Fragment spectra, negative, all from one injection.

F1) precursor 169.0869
+++ (above 25% of base peak): 125.0969 [C8H13O- (loss of CO2)]. ++ (5-25%): 169.0864 [C9H13O3- (precursor)]. + (below 5%): 66.0348, 154.0098.
Ion formula C9H13O3-; adduct and structure open. Observed at 22.6 min. CE 40.

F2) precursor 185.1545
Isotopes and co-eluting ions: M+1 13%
+++ (above 25% of base peak): 185.1545 [C11H21O2- (precursor)]. ++ (5-25%): 141.0921 [C8H13O2- (loss of C3H8)]. + (below 5%): 59.0172, 99.0811 [C6H11O- (loss of C5H10O)], 123.0812 [C8H11O- (loss of C3H10O)], 135.9447, 141.0667, 176.1807.
C11H21O2-; most likely C11H22O2 as [M-H]-. No structure assigned. Observed at 22.6 min. CE 40.

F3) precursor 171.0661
+++ (above 25% of base peak): 96.9599, 127.0764 [C7H11O2- (loss of CO2)], 171.0663 [C8H11O4- (precursor)]. ++ (5-25%): 59.0135 [C2H3O2- (loss of C6H8O2)], 109.0656 [C7H9O- (loss of CH2O3)], 127.1125, 153.0927.
Ion formula C8H11O4-; adduct and structure open. Observed at 22.7 min. CE 40.

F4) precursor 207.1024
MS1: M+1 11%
+++ (above 25% of base peak): 93.0345 [C6H5O- (loss of C6H10O2)], 137.0244 [C7H5O3- (loss of C5H10)], 207.1021 [C12H15O3- (precursor)]. ++ (5-25%): 78.9589, 85.0660 [C5H9O- (loss of C7H6O2)], 91.0190, 128.1203, 143.0498 [C10H7O- (loss of C2H8O2)].
C12H15O3-; most likely C12H16O3 as [M-H]-. No structure assigned. Likely class: Benzene and substituted derivatives. Observed at 22.6 min. CE 40.
Structure candidates for C12H16O3 [M-H]-, most likely first: Isoamyl salicylate, CC(C)CCOC(=O)c1ccccc1O: 36%; Amyl salicylate, CCCCCOC(=O)c1ccccc1O: 21%; 2-methylbutyl 2-hydroxybenzoate, CCC(C)COC(=O)c1ccccc1O: 4%; none of these: 39%

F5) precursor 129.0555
+++ (above 25% of base peak): 59.0137 [C2H3O2- (loss of C4H6O)], 85.0296 [C4H5O2- (loss of C2H4O)], 85.0657 [C5H9O- (loss of CO2)], 129.0556 [C6H9O3- (precursor)].
Ion formula C6H9O3-; adduct and structure open. Observed at 22.5 min. CE 40.

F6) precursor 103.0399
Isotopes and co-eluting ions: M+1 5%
+++ (above 25% of base peak): 57.0342 [C3H5O- (loss of CH2O2)], 59.0135 [C2H3O2- (loss of C2H4O)], 68.0672, 71.0501, 103.0398 [C4H7O3- (precursor)].
Ion formula C4H7O3-; adduct and structure open. Observed at 22.7 min. CE 40.

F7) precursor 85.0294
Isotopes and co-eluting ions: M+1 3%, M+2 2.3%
+++ (above 25% of base peak): 85.0294 [C4H5O2- (precursor)]. + (below 5%): 57.0343 [C3H5O- (loss of CO)], 61.0854.
Ion formula C4H5O2-; adduct and structure open. Another ion of the same compound would help confirm this. Observed at 22.5 min. CE 40.

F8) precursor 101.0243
+++ (above 25% of base peak): 57.0342 [C3H5O- (loss of CO2)], 90.9091, 101.0243 [C4H5O3- (precursor)].
Ion formula C4H5O3-; adduct and structure open. Observed at 22.6 min. CE 40.

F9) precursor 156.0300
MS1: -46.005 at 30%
+++ (above 25% of base peak): 70.0297 [C3H4NO- (loss of C3H2O3)], 96.9930 [C4HO3- (loss of C2H5NO)], 112.0405 [C5H6NO2- (loss of CO2)], 116.9283. ++ (5-25%): 58.0295 [C2H4NO- (loss of C4H2O3)], 64.0041, 92.0503, 95.9345, 115.9206, 138.9105.
Ion formula C6H6NO4-; adduct and structure open. Observed at 22.6 min. CE 40.

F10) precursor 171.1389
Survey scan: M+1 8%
+++ (above 25% of base peak): 171.1390 [C10H19O2- (precursor)]. ++ (5-25%): 127.0762 [C7H11O2- (loss of C3H8)]. + (below 5%): 53.9396, 59.0134 [C2H3O2- (loss of C8H16)], 69.0356, 73.0290 [C3H5O2- (loss of C7H14)], 85.0123, 96.9600, 109.0653 [C7H9O- (loss of C3H10O)], 127.1129 [C8H15O- (loss of C2H4O)].
C10H19O2-; most likely C10H20O2 as [M-H]-. No structure assigned. Observed at 22.6 min. CE 40.

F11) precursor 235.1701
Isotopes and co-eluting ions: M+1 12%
+++ (above 25% of base peak): 190.8488, 220.1467 [C14H20O2-•]. ++ (5-25%): 177.0925 [C11H13O2- (loss of C4H10)], 205.1241 [C13H17O2- (loss of C2H6)], 208.8588, 235.1697 [C15H23O2- (precursor)]. + (below 5%): 99.9260, 109.0962, 178.0997, 191.8485, 210.8722.
C15H23O2-; most likely C15H24O2 as [M-H]-. No structure assigned. Likely class: Phenols. Observed at 22.5 min. CE 40.
Structure candidates for C15H24O2 [M-H]-, most likely first: 2,6-di-tert-butyl-4-methoxyphenol, COc1cc(C(C)(C)C)c(O)c(C(C)(C)C)c1: 31%; 2,5-Di-tert-butyl-4-methoxyphenol, COc1cc(C(C)(C)C)c(O)cc1C(C)(C)C: 16%; none of these: 53%

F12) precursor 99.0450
+++ (above 25% of base peak): 57.0343 [C3H5O- (loss of C2H2O)], 80.9633, 99.0452 [C5H7O2- (precursor)]. ++ (5-25%): 78.9590.
C5H7O2-; most likely C5H8O2 as [M-H]-. No structure assigned. Likely class: Organooxygen compounds. Observed at 22.7 min. CE 40.
Structure candidates for C5H8O2 [M-H]-, most likely first: penta-1,4-diene-2,4-diol, C=C(O)CC(=C)O: 30%; none of these: 70%

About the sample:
Acquired on: Thermo Q Exactive HF-X Orbitrap
Study design: Untargeted metabolomics of mouse cortex and hippocampus compares normal daily sleep, rebound sleep after gentle sleep deprivation, and sickness sleep after LPS injection. All samples were collected at the same time of day to remove circadian effects.
Run type: pooled QC
Method: data-dependent MS/MS, negative mode
Run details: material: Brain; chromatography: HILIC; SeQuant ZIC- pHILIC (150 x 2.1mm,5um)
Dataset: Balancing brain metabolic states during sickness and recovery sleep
